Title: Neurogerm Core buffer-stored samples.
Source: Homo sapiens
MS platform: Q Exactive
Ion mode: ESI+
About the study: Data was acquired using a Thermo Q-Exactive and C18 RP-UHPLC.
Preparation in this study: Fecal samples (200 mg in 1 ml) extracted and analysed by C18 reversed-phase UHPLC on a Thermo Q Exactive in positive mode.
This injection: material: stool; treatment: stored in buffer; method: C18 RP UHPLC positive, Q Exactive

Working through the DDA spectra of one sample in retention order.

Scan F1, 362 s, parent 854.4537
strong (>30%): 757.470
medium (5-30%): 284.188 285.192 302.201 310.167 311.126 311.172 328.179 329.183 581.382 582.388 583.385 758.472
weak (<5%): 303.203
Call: Unknown.

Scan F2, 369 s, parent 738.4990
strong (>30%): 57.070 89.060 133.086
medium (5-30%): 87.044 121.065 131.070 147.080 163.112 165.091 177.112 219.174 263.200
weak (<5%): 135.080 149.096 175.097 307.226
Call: Likely formula C37H68O13 ([M+NH4]+, ion C37H72NO13+).
Peaks:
57.070: C4H9+
87.044: C4H7O2+
89.060: C4H9O2+
121.065: C8H9O+
131.070: C6H11O3+
133.086: C6H13O3+
135.080: C9H11O+
147.080: C10H11O+
163.112: C11H15O+
165.091: C10H13O2+
175.097: C8H15O4+
177.112: C8H17O4+
219.174: C15H23O+
263.200: C17H27O2+

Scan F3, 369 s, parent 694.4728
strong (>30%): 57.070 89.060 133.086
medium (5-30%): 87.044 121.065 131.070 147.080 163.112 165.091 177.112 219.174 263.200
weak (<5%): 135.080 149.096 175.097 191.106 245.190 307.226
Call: Likely formula C35H64O12 ([M+NH4]+, ion C35H68NO12+).
Peaks:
57.070: C4H9+
87.044: C4H7O2+
89.060: C4H9O2+
121.065: C8H9O+
131.070: C6H11O3+
133.086: C6H13O3+
135.080: C9H11O+
147.080: C10H11O+
163.112: C11H15O+
165.091: C10H13O2+
175.097: C8H15O4+
177.112: C8H17O4+
219.174: C15H23O+
263.200: C17H27O2+
307.226: C19H31O3+

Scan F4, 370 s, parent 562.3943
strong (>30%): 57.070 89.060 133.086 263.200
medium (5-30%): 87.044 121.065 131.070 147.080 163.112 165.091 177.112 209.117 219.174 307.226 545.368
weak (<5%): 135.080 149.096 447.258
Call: Likely formula C29H52O9 ([M+NH4]+, ion C29H56NO9+).
Peaks:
57.070: C4H9+
87.044: C4H7O2+
89.060: C4H9O2+
121.065: C8H9O+
131.070: C6H11O3+
133.086: C6H13O3+
147.080: C10H11O+
163.112: C11H15O+
165.091: C10H13O2+
177.112: C8H17O4+
209.117: C12H17O3+
219.174: C15H23O+
263.200: C17H27O2+
307.226: C19H31O3+
447.258: C22H39O9+
545.368: C29H53O9+ (NH3 lost)

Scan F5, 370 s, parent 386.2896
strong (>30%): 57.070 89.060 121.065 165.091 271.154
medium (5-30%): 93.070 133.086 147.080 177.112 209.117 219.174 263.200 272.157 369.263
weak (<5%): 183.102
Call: Ion formula C21H40NO5+; adduct and structure open.
Peaks:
57.070: C4H9+
93.070: C7H9+
121.065: C8H9O+
147.080: C10H11O+
165.091: C10H13O2+
183.102: C10H15O3+
209.117: C12H17O3+
271.154: C14H23O5+
369.263: C21H37O5+ (NH3 lost)

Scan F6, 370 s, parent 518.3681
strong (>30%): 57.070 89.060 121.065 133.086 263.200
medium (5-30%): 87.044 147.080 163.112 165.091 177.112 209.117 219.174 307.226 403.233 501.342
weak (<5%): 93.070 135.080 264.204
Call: Likely formula C27H48O8 ([M+NH4]+, ion C27H52NO8+).
Peaks:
57.070: C4H9+
87.044: C4H7O2+
121.065: C8H9O+
147.080: C10H11O+
163.112: C11H15O+
165.091: C10H13O2+
209.117: C12H17O3+
219.174: C15H23O+
263.200: C17H27O2+
403.233: C20H35O8+
501.342: C27H49O8+ (NH3 lost)

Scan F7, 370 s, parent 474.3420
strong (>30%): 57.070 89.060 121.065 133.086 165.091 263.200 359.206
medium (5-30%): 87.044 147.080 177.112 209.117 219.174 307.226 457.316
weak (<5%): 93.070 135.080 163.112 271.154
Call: Likely formula C25H44O7 ([M+NH4]+, ion C25H48NO7+).
Peaks:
57.070: C4H9+
87.044: C4H7O2+
93.070: C7H9+
121.065: C8H9O+
147.080: C10H11O+
163.112: C11H15O+
165.091: C10H13O2+
209.117: C12H17O3+
219.174: C15H23O+
359.206: C18H31O7+
457.316: C25H45O7+ (NH3 lost)

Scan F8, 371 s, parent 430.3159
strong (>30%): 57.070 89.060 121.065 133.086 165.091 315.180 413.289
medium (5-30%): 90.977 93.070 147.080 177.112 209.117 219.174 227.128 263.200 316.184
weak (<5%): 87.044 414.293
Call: Likely formula C23H40O6 ([M+NH4]+, ion C23H44NO6+).
Peaks:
57.070: C4H9+
87.044: C4H7O2+
93.070: C7H9+
121.065: C8H9O+
147.080: C10H11O+
165.091: C10H13O2+
209.117: C12H17O3+
219.174: C15H23O+
227.128: C12H19O4+
315.180: C16H27O6+
413.289: C23H41O6+ (NH3 lost)

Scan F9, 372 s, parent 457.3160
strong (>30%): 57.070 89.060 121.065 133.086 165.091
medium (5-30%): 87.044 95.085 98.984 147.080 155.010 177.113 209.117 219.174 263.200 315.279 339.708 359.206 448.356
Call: Likely formula C25H44O7 ([M+H]+, ion C25H45O7+).
Peaks:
57.070: C4H9+
87.044: C4H7O2+
95.085: C7H11+
121.065: C8H9O+
147.080: C10H11O+
165.091: C10H13O2+
209.117: C12H17O3+
219.174: C15H23O+
263.200: C17H27O2+
359.206: C18H31O7+ (C7H14 lost)

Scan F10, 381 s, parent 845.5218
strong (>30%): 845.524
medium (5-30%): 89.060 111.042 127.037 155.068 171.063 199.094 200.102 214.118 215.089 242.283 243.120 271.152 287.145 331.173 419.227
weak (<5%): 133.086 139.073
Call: Likely formula C42H78O15 ([M+Na]+, ion C42H78NaO15+).
Peaks:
89.060: C4H9O2+
111.042: C4H8NaO2+
127.037: C4H8NaO3+
133.086: C6H13O3+
139.073: C6H12NaO2+
155.068: C6H12NaO3+
171.063: C6H12NaO4+
199.094: C8H16NaO4+
215.089: C8H16NaO5+
243.120: C10H20NaO5+
271.152: C12H24NaO5+
287.145: C12H24NaO6+
331.173: C14H28NaO7+
845.524: C42H78NaO15+ (precursor)
Possible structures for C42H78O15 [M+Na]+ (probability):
Triton X-100.14, CC(C)(C)CC(C)(C)c1ccc(OCCOCCOCCOCCOCCOCCOCCOCCOCCOCCOCCOCCOCCOCCO)cc1 41%
CCCCCCCCc1ccc(OCCOCCOCCOCCOCCOCCOCCOCCOCCOCCOCCOCCOCCOCCO)cc1 16%
other 43%

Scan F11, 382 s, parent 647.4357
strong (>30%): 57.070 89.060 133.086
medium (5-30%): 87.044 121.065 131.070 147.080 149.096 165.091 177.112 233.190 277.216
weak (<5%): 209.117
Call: Ion formula C34H63O11+; adduct and structure open. Class: Benzene and substituted derivatives.
Peaks:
57.070: C4H9+
87.044: C4H7O2+
89.060: C4H9O2+
121.065: C8H9O+
131.070: C6H11O3+
133.086: C6H13O3+
147.080: C10H11O+
149.096: C10H13O+
165.091: C10H13O2+
177.112: C8H17O4+
233.190: C16H25O+
277.216: C18H29O2+

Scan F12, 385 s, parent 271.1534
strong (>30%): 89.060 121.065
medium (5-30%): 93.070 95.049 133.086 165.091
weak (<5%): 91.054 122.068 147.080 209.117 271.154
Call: Ion formula C14H23O5+; adduct and structure open. May be an in-source fragment.
Peaks:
89.060: C4H9O2+
91.054: C7H7+
93.070: C7H9+
95.049: C6H7O+
121.065: C8H9O+
133.086: C6H13O3+
147.080: C10H11O+
165.091: C10H13O2+
271.154: C14H23O5+ (precursor)

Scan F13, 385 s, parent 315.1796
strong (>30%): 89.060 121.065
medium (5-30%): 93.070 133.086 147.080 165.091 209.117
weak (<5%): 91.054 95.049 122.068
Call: Ion formula C16H27O6+; adduct and structure open. May be an in-source fragment.
Peaks:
89.060: C4H9O2+
91.054: C7H7+
93.070: C7H9+
95.049: C6H7O+
121.065: C8H9O+
133.086: C6H13O3+
147.080: C10H11O+
165.091: C10H13O2+
209.117: C12H17O3+

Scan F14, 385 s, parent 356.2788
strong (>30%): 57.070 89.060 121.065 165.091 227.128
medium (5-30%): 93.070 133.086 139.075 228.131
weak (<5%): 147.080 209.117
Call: Ion formula C20H38NO4+; adduct and structure open.
Peaks:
57.070: C4H9+
93.070: C7H9+
121.065: C8H9O+
139.075: C8H11O2+
165.091: C10H13O2+
227.128: C12H19O4+

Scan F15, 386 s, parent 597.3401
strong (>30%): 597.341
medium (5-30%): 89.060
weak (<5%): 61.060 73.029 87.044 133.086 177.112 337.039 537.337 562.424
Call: Likely formula C30H54O9 ([M+K]+, ion C30H54KO9+). Another ion of the same compound would help confirm this.
Peaks:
73.029: C3H5O2+
87.044: C4H7O2+
89.060: C4H9O2+
133.086: C6H13O3+
177.112: C8H17O4+
597.341: C30H54KO9+ (precursor)

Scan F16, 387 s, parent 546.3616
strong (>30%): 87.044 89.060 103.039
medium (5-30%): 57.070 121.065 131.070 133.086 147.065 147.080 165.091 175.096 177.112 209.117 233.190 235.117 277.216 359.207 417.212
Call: Likely formula C28H48O9 ([M+NH4]+, ion C28H52NO9+).
Peaks:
57.070: C4H9+
87.044: C4H7O2+
89.060: C4H9O2+
103.039: C4H7O3+
121.065: C8H9O+
131.070: C6H11O3+
133.086: C6H13O3+
147.065: C6H11O4+
147.080: C10H11O+
165.091: C10H13O2+
175.096: C8H15O4+
177.112: C8H17O4+
209.117: C12H17O3+
233.190: C16H25O+
235.117: C10H19O6+
277.216: C18H29O2+
359.207: C18H31O7+
417.212: C20H33O9+
Possible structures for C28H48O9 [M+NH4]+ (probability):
CC(C)(C)CC(C)(C)c1ccc(OCCOCCOCCOCCOCCOCCOCC(=O)O)cc1 (in silico) 22%
CCCCCCCCc1ccc(OCCOCCOCCOCCOCCOCCOCC(=O)O)cc1 6%
other 72%

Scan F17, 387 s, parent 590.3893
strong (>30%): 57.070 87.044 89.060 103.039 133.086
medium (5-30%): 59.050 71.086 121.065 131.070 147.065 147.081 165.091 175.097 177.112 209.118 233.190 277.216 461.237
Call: Likely formula C30H52O10 ([M+NH4]+, ion C30H56NO10+).
Peaks:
57.070: C4H9+
59.050: C3H7O+
71.086: C5H11+
87.044: C4H7O2+
89.060: C4H9O2+
103.039: C4H7O3+
121.065: C8H9O+
131.070: C6H11O3+
133.086: C6H13O3+
147.065: C6H11O4+
147.081: C10H11O+
165.091: C10H13O2+
175.097: C8H15O4+
177.112: C8H17O4+
209.118: C12H17O3+
233.190: C16H25O+
277.216: C18H29O2+
461.237: C22H37O10+
Possible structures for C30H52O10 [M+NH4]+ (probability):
CC(C)(C)CC(C)(C)c1ccc(OCCOCCOCCOCCOCCOCCOCCOCC(=O)O)cc1 (in silico) 18%
CCCCCCCCc1ccc(OCCOCCOCCOCCOCCOCCOCCOCC(=O)O)cc1 7%
other 75%

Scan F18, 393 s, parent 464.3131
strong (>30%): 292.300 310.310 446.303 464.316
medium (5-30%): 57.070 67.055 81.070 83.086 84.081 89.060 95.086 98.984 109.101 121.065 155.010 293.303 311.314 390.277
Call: Likely formula C23H46NO6P ([M+H]+, ion C23H47NO6P+).
Peaks:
57.070: C4H9+
67.055: C5H7+
81.070: C6H9+
83.086: C6H11+
84.081: C5H10N+
95.086: C7H11+
98.984: H4O4P+
109.101: C8H13+
121.065: C8H9O+
155.010: C3H8O5P+
292.300: C20H38N+
310.310: C20H40NO+
390.277: C20H41NO4P+ (C3H6O2 lost)
446.303: C23H45NO5P+ (H2O lost)
464.316: C23H47NO6P+ (precursor)
Possible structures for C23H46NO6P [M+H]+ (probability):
CCCCCC=CCC=CCCCCCCCCNCCOP(=O)(O)OCC(O)CO (in silico) 13%
other 87%

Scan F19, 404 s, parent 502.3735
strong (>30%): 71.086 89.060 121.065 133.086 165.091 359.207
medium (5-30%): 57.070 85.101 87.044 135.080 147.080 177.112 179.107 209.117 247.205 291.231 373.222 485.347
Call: Ion formula C27H52NO7+; adduct and structure open. Class: Benzene and substituted derivatives.
Peaks:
57.070: C4H9+
71.086: C5H11+
85.101: C6H13+
87.044: C4H7O2+
121.065: C8H9O+
135.080: C9H11O+
147.080: C10H11O+
165.091: C10H13O2+
179.107: C11H15O2+
209.117: C12H17O3+
247.205: C17H27O+
359.207: C18H31O7+
373.222: C19H33O7+
485.347: C27H49O7+ (NH3 lost)

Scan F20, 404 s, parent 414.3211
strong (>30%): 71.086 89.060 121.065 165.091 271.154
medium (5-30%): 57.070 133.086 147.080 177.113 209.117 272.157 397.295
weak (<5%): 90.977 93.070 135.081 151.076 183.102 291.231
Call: Ion formula C23H44NO5+; adduct and structure open.
Peaks:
57.070: C4H9+
71.086: C5H11+
93.070: C7H9+
121.065: C8H9O+
147.080: C10H11O+
165.091: C10H13O2+
183.102: C10H15O3+
209.117: C12H17O3+
271.154: C14H23O5+
397.295: C23H41O5+ (NH3 lost)

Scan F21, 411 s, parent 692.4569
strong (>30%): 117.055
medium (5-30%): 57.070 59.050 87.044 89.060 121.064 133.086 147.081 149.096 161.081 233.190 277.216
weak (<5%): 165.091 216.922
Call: Likely formula C35H62O12 ([M+NH4]+, ion C35H66NO12+).
Peaks:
57.070: C4H9+
59.050: C3H7O+
87.044: C4H7O2+
89.060: C4H9O2+
117.055: C5H9O3+
121.064: C8H9O+
133.086: C6H13O3+
147.081: C10H11O+
149.096: C10H13O+
161.081: C7H13O4+
165.091: C10H13O2+
233.190: C16H25O+
277.216: C18H29O2+
Possible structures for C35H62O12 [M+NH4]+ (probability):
COC(=O)COCCOCCOCCOCCOCCOCCOCCOCCOCCOc1ccc(C(C)(C)CC(C)(C)C)cc1 (in silico) 20%
CCCCCCCCc1ccc(OCCOCCOCCOCCOCCOCCOCCOCCOCCOCC(=O)OC)cc1 6%
other 74%

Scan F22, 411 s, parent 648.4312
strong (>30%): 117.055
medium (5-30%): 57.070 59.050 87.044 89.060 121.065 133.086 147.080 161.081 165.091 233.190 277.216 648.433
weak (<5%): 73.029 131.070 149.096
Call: Likely formula C33H58O11 ([M+NH4]+, ion C33H62NO11+). Class: Benzene and substituted derivatives.
Peaks:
57.070: C4H9+
59.050: C3H7O+
87.044: C4H7O2+
89.060: C4H9O2+
117.055: C5H9O3+
121.065: C8H9O+
133.086: C6H13O3+
147.080: C10H11O+
161.081: C7H13O4+
165.091: C10H13O2+
233.190: C16H25O+
277.216: C18H29O2+
648.433: C33H62NO11+ (precursor)
Possible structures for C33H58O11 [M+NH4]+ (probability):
COC(=O)COCCOCCOCCOCCOCCOCCOCCOCCOc1ccc(C(C)(C)CC(C)(C)C)cc1 (in silico) 19%
CCCCCCCCc1ccc(OCCOCCOCCOCCOCCOCCOCCOCCOCC(=O)OC)cc1 4%
other 77%

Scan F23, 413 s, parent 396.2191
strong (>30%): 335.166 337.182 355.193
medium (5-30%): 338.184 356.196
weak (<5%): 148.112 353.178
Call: No confident match or formula.

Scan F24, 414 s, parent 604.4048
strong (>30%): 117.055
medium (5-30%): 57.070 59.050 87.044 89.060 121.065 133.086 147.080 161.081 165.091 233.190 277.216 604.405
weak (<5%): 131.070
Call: Likely formula C31H54O10 ([M+NH4]+, ion C31H58NO10+).
Peaks:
57.070: C4H9+
59.050: C3H7O+
87.044: C4H7O2+
89.060: C4H9O2+
117.055: C5H9O3+
121.065: C8H9O+
133.086: C6H13O3+
147.080: C10H11O+
161.081: C7H13O4+
165.091: C10H13O2+
233.190: C16H25O+
277.216: C18H29O2+
604.405: C31H58NO10+ (precursor)
Possible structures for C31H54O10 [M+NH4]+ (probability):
COC(=O)COCCOCCOCCOCCOCCOCCOCCOc1ccc(C(C)(C)CC(C)(C)C)cc1 (in silico) 17%
CCCCCCCCc1ccc(OCCOCCOCCOCCOCCOCCOCCOCC(=O)OC)cc1 10%
other 73%

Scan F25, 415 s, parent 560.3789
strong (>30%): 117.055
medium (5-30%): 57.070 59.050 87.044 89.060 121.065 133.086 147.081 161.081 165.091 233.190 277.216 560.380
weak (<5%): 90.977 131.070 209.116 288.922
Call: Likely formula C29H50O9 ([M+NH4]+, ion C29H54NO9+).
Peaks:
57.070: C4H9+
59.050: C3H7O+
87.044: C4H7O2+
89.060: C4H9O2+
117.055: C5H9O3+
121.065: C8H9O+
133.086: C6H13O3+
147.081: C10H11O+
161.081: C7H13O4+
165.091: C10H13O2+
233.190: C16H25O+
277.216: C18H29O2+
560.380: C29H54NO9+ (precursor)
Possible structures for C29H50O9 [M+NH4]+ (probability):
COC(=O)COCCOCCOCCOCCOCCOCCOc1ccc(C(C)(C)CC(C)(C)C)cc1 (in silico) 22%
CCCCCCCCc1ccc(OCCOCCOCCOCCOCCOCCOCC(=O)OC)cc1 5%
other 73%

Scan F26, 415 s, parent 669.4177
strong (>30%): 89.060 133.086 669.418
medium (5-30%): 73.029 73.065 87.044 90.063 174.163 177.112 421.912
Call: Likely formula C34H62O11 ([M+Na]+, ion C34H62NaO11+). Another ion of the same compound would help confirm this.
Peaks:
73.029: C3H5O2+
73.065: C4H9O+
87.044: C4H7O2+
89.060: C4H9O2+
133.086: C6H13O3+
177.112: C8H17O4+
669.418: C34H62NaO11+ (precursor)

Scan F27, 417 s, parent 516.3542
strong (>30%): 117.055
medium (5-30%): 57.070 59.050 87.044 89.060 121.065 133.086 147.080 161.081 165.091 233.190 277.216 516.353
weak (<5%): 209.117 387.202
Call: Likely formula C27H46O8 ([M+NH4]+, ion C27H50NO8+). Class: Benzene and substituted derivatives.
Peaks:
57.070: C4H9+
59.050: C3H7O+
87.044: C4H7O2+
117.055: C5H9O3+
121.065: C8H9O+
147.080: C10H11O+
161.081: C7H13O4+
165.091: C10H13O2+
209.117: C12H17O3+
233.190: C16H25O+
277.216: C18H29O2+
516.353: C27H50NO8+ (precursor)
Possible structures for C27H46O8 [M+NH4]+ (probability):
COC(=O)COCCOCCOCCOCCOCCOc1ccc(C(C)(C)CC(C)(C)C)cc1 (in silico) 23%
other 77%

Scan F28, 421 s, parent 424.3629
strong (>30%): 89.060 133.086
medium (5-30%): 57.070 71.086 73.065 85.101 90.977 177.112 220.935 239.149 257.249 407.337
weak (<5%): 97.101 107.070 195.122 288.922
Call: Laureth-5, CCCCCCCCCCCCOCCOCCOCCOCCOCCO or a close isomer (C22H46O6, [M+NH4]+). Class: Organooxygen compounds.
Peaks:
57.070: C4H9+
71.086: C5H11+
73.065: C4H9O+
85.101: C6H13+
239.149: C10H23O6+
407.337: C22H47O6+ (NH3 lost)
Possible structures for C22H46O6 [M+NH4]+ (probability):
Laureth-5, CCCCCCCCCCCCOCCOCCOCCOCCOCCO 35%
CCCCCC(C)CCCCCOCCOCCOCCOCCOCCO 7%
CCCCCCCCC(C)CCOCCOCCOCCOCCOCCO 6%
CCCCCCC(C)CCCCOCCOCCOCCOCCOCCO 3%
other 49%

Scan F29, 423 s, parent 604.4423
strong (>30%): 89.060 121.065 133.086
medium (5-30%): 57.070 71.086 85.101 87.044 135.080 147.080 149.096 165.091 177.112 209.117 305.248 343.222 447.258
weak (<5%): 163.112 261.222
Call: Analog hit: Nonoxynol-9 | CCCCCCCCCc1ccc(OCCOCCOCCOCCOCCOCCOCCOCCOCCO)cc1 | [M+NH4]+ | delta -30.0106 | -CH2O. Ion C32H62NO9+, neutral C32H58O9. The link is tentative.
Peaks:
57.070: C4H9+
71.086: C5H11+
85.101: C6H13+
87.044: C4H7O2+
121.065: C8H9O+
135.080: C9H11O+
147.080: C10H11O+
149.096: C10H13O+
163.112: C11H15O+
165.091: C10H13O2+
209.117: C12H17O3+
261.222: C18H29O+
305.248: C20H33O2+
